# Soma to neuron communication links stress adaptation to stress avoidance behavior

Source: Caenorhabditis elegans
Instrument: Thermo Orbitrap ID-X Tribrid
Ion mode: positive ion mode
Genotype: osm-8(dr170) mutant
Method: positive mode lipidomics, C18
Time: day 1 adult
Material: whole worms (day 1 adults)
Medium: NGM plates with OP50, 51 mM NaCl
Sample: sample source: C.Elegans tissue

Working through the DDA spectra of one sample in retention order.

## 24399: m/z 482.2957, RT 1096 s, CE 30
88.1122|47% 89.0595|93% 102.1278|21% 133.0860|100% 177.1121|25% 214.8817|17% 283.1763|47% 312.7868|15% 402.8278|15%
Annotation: Ion formula C22H44NO10+; adduct and structure open.
Peak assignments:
88.1122: C5H14N+
89.0595: C4H9O2+
102.1278: C6H16N+
133.0860: C6H13O3+
177.1121: C8H17O4+

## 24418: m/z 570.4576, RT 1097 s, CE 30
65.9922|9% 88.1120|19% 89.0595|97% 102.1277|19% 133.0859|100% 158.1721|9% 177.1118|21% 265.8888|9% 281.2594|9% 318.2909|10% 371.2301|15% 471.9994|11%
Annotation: Likely formula C29H60O9 ([M+NH4]+, ion C29H64NO9+).
Structure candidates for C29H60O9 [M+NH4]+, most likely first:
CCCCCCCCCCCC(C)OCCOCCOCCOCCOCCOCCOCCOCCO 26%
CCCCCCCCCCCCCOCCOCCOCCOCCOCCOCCOCCOCCO 14%
CCCCCCCCCCC(CC)OCCOCCOCCOCCOCCOCCOCCOCCO (in silico) 4%
CCCCCCC(CCCCCC)OCCOCCOCCOCCOCCOCCOCCOCCO (in silico) 3%
none of these 53%
Peak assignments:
89.0595: C4H9O2+
133.0859: C6H13O3+
177.1118: C8H17O4+

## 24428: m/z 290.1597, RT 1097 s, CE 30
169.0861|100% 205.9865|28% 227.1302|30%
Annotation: Ion formula C13H24NO6+; adduct and structure open.
Peak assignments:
169.0861: C9H13O3+

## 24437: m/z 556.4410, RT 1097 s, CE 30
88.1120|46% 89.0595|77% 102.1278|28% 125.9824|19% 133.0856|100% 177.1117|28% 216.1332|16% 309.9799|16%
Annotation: Ion formula C28H62NO9+; adduct and structure open.
Peak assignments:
89.0595: C4H9O2+
133.0856: C6H13O3+
177.1117: C8H17O4+

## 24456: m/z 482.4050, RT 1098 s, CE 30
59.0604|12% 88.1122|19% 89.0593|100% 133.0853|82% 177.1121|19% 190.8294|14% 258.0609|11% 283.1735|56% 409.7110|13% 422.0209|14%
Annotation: Likely formula C25H52O7 ([M+NH4]+, ion C25H56NO7+).
Structure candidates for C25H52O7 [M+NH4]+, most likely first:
CCCCCCCCCCCCCOCCOCCOCCOCCOCCOCCO 28%
CCCCCCCCCCCC(C)OCCOCCOCCOCCOCCOCCO (in silico) 6%
none of these 66%

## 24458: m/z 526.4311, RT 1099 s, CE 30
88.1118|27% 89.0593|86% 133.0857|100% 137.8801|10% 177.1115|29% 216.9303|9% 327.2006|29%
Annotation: Ion formula C27H60NO8+; adduct and structure open.
Peak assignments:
327.2006: C14H31O8+

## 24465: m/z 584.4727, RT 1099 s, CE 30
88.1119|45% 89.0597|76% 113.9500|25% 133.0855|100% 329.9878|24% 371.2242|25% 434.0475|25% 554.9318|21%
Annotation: Ion formula C30H66NO9+; adduct and structure open.
Peak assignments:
89.0597: C4H9O2+
133.0855: C6H13O3+

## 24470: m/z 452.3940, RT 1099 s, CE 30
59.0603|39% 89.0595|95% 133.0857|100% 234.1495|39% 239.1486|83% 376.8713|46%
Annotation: Likely formula C24H50O6 ([M+NH4]+, ion C24H54NO6+). Class: Organooxygen compounds.
Structure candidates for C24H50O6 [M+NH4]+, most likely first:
CCCCCCCCCCCCCCOCCOCCOCCOCCOCCO 30%
CCCCCCCCCCCCC(C)OCCOCCOCCOCCOCCO (in silico) 6%
CCCCCCCCCCCC(CC)OCCOCCOCCOCCOCCO (in silico) 3%
none of these 61%
Peak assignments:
239.1486: C10H23O6+

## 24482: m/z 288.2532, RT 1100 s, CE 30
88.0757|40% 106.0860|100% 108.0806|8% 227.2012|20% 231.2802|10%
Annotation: [M+H]+ of C16H33NO3: Lauryl diethanolamide, CCCCCCCCCCCC(=O)N(CCO)CCO, or an isomer much like it.
Structure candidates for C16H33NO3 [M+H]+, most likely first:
Lauryl diethanolamide, CCCCCCCCCCCC(=O)N(CCO)CCO 16%
none of these 84%
Peak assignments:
88.0757: C4H10NO+
106.0860: C4H12NO2+
108.0806: C7H10N+
227.2012: C14H27O2+

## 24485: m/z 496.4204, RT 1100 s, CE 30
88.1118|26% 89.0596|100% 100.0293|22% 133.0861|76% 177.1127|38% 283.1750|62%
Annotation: Ion formula C26H58NO7+; adduct and structure open. Class: Organooxygen compounds.
Peak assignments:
283.1750: C12H27O7+

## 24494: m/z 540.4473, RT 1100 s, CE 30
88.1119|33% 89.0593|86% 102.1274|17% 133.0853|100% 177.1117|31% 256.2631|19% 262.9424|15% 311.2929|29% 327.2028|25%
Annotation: Ion formula C28H62NO8+; adduct and structure open.
Peak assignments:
256.2631: C16H34NO+

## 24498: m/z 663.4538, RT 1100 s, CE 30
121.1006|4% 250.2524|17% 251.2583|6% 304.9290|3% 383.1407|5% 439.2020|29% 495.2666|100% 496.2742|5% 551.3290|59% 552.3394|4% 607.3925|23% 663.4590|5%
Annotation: Neutral formula C42H63O4P ([M+H]+); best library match Tris(2,4-di-tert-butylphenyl)phosphate, SMILES CC(C)(C)c1ccc(OP(=O)(Oc2ccc(C(C)(C)C)cc2C(C)(C)C)Oc2ccc(C(C)(C)C)cc2C(C)(C)C)c(C(C)(C)C)c1. No standard was run, so an isomer is possible.
Peak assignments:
383.1407: C22H24O4P+
439.2020: C26H32O4P+
495.2666: C30H40O4P+
551.3290: C34H48O4P+
663.4590: C42H64O4P+ (precursor)

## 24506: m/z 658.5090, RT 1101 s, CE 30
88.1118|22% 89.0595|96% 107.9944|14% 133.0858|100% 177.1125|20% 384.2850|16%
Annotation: Ion formula C33H72NO11+; adduct and structure open.
Peak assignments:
89.0595: C4H9O2+
133.0858: C6H13O3+
177.1125: C8H17O4+

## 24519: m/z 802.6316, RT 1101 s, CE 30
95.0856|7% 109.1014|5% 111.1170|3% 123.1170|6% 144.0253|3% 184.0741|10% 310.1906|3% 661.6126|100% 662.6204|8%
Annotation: Ion formula C45H89NO8P+; adduct and structure open.
Peak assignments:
95.0856: C7H11+
109.1014: C8H13+
123.1170: C9H15+
661.6126: C43H81O4+
662.6204: C39H85NO4P+

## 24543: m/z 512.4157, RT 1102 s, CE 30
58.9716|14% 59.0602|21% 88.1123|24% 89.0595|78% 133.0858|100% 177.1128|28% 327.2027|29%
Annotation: Ion formula C26H58NO8+; adduct and structure open. Class: Organooxygen compounds.
Peak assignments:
89.0595: C4H9O2+
133.0858: C6H13O3+
177.1128: C8H17O4+

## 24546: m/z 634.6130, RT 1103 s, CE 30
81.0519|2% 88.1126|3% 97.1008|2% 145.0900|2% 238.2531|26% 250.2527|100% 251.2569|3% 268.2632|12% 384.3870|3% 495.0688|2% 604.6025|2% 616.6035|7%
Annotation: Likely formula C41H79NO3 ([M+H]+, ion C41H80NO3+). Class: Sphingolipids.
Peak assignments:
238.2531: C16H32N+
250.2527: C17H32N+
268.2632: C17H34NO+
616.6035: C41H78NO2+

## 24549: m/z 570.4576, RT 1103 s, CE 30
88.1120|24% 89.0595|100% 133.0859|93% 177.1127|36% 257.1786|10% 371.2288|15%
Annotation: Ion formula C29H64NO9+; adduct and structure open.
Peak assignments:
89.0595: C4H9O2+
133.0859: C6H13O3+
177.1127: C8H17O4+

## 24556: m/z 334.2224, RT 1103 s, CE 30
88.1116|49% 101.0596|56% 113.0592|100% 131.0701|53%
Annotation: Ion formula C16H32NO6+; adduct and structure open.
Peak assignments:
88.1116: C5H14N+
101.0596: C5H9O2+
113.0592: C6H9O2+
131.0701: C6H11O3+

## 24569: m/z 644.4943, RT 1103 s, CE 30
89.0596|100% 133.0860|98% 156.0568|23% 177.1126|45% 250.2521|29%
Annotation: Ion formula C32H70NO11+; adduct and structure open.
Peak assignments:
89.0596: C4H9O2+
133.0860: C6H13O3+
156.0568: C11H8O+•
177.1126: C8H17O4+
250.2521: C17H32N+

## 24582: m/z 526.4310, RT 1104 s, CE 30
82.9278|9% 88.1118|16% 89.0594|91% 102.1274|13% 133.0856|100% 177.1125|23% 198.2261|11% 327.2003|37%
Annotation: Likely formula C27H56O8 ([M+NH4]+, ion C27H60NO8+).
Structure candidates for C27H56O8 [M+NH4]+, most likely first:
CCCCCCCCCCCCCOCCOCCOCCOCCOCCOCCOCCO 19%
CCCCCCCCCCCC(C)OCCOCCOCCOCCOCCOCCOCCO (in silico) 10%
none of these 71%
Peak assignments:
327.2003: C14H31O8+

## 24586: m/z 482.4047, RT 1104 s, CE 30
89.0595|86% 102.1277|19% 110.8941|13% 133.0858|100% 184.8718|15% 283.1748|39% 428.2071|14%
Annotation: Likely formula C25H52O7 ([M+NH4]+, ion C25H56NO7+).
Structure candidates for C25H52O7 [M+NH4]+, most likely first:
CCCCCCCCCCCCCOCCOCCOCCOCCOCCOCCO 28%
CCCCCCCCCCCC(C)OCCOCCOCCOCCOCCOCCO (in silico) 6%
none of these 66%
Peak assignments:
283.1748: C12H27O7+

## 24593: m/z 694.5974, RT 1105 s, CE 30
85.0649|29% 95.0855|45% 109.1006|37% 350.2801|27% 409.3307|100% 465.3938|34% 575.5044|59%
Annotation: Ion formula C42H80NO6+; adduct and structure open.
Peak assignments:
85.0649: C5H9O+
95.0855: C7H11+
109.1006: C8H13+
350.2801: C22H38O3+•
409.3307: C25H45O4+
465.3938: C29H53O4+
575.5044: C40H65NO+•

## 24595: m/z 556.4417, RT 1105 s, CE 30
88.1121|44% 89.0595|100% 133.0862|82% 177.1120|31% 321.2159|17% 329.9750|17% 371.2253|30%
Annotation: Ion formula C28H62NO9+; adduct and structure open.
Peak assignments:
89.0595: C4H9O2+
133.0862: C6H13O3+
177.1120: C8H17O4+

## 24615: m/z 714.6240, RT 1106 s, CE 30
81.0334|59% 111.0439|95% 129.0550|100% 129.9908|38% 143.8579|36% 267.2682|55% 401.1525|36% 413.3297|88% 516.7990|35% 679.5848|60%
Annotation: Likely formula C42H80O7 ([M+NH4]+, ion C42H84NO7+).
Structure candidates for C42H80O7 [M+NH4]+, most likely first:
CCCCCCCCCCCCCCCCCC(=O)OC(CO)C1OCC(O)C1OC(=O)CCCCCCCCCCCCCCCCC 14%
CC(C)CCCCCCCCCCCCCCC(=O)OCC(OC(=O)CCCCCCCCCCCCCCC(C)C)C1OCC(O)C1O 8%
CCCCCCCCCCCCCCCCCC(=O)OCC(OC(=O)CCCCCCCCCCCCCCCCC)C1OCC(O)C1O 8%
CCCCCCCCCCCCCCCCCC(=O)OCC1OCC(O)C(OC(=O)CCCCCCCCCCCCCCCCC)C1O 6%
CCCCCCCCCCCCCCCCCC(=O)OC1CC(CO)OC1(CO)OC(=O)CCCCCCCCCCCCCCCCC 5%
none of these 59%
Peak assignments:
81.0334: C5H5O+
111.0439: C6H7O2+
129.0550: C6H9O3+
267.2682: C18H35O+
679.5848: C42H79O6+

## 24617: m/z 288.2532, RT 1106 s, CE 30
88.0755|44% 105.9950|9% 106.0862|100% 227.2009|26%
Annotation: [M+H]+ of C16H33NO3: Lauryl diethanolamide, CCCCCCCCCCCC(=O)N(CCO)CCO, or an isomer much like it.
Structure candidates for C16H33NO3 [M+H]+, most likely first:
Lauryl diethanolamide, CCCCCCCCCCCC(=O)N(CCO)CCO 16%
none of these 84%
Peak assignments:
88.0755: C4H10NO+
106.0862: C4H12NO2+
227.2009: C14H27O2+
